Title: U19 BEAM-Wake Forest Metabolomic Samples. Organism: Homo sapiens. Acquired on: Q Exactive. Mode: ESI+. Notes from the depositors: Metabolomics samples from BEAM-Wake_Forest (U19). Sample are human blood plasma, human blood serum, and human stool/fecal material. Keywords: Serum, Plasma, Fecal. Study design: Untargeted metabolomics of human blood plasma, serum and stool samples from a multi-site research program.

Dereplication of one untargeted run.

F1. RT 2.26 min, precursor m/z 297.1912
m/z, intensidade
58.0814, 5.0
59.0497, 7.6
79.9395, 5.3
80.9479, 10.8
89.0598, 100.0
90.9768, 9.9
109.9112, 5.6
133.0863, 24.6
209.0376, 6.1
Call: C13H29O7+; most likely C13H28O7 as [M+H]+. No structure assigned. Class: Organooxygen compounds. Confidence 0.95.
Structure candidates for C13H28O7 [M+H]+, most likely first: hexaethylene glycol monomethyl ether, COCCOCCOCCOCCOCCOCCO 19%; CC(CO)OCCOCCOCCOCCOCCO (in silico) 11%; OCCCOCCOCCOCCOCCOCCO 10%; CC(O)COCCOCCOCCOCCOCCO 9%; not listed 51%
Assigned peaks: 59.0497: C3H7O+; 89.0598: C4H9O2+; 133.0863: C6H13O3+ loss of C7H16O4

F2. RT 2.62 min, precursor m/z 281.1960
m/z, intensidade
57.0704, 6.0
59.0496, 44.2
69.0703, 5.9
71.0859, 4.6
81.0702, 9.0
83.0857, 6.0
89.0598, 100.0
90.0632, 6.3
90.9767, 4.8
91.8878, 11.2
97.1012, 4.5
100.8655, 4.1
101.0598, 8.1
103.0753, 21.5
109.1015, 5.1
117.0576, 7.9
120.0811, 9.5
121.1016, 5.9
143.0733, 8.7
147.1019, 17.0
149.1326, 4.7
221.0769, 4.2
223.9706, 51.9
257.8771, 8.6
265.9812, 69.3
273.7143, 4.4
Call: C13H29O6+; most likely C13H28O6 as [M+H]+. No structure assigned. Class: Organooxygen compounds. Confidence 0.91.
Structure candidates for C13H28O6 [M+H]+, most likely first: OCCCOCCCOCCCOCCOCCO (in silico) 7%; COCCOCCCOCCOCCOCCOC (in silico) 4%; not listed 89%
Assigned peaks: 57.0704: C4H9+; 59.0496: C3H7O+; 69.0703: C5H9+; 71.0859: C5H11+; 81.0702: C6H9+; 83.0857: C6H11+ loss of C7H18O6; 89.0598: C4H9O2+ loss of C9H20O4; 97.1012: C7H13+ loss of C6H16O6; 101.0598: C5H9O2+ loss of C8H20O4; 103.0753: C5H11O2+ loss of C8H18O4; 109.1015: C8H13+ loss of C5H16O6; 121.1016: C9H13+ loss of C4H16O6; 147.1019: C7H15O3+ loss of C6H14O3; 149.1326: C11H17+ loss of C2H12O6

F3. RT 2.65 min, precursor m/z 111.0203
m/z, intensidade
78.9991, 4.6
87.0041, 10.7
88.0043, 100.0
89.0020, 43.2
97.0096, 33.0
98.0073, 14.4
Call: Unassigned.
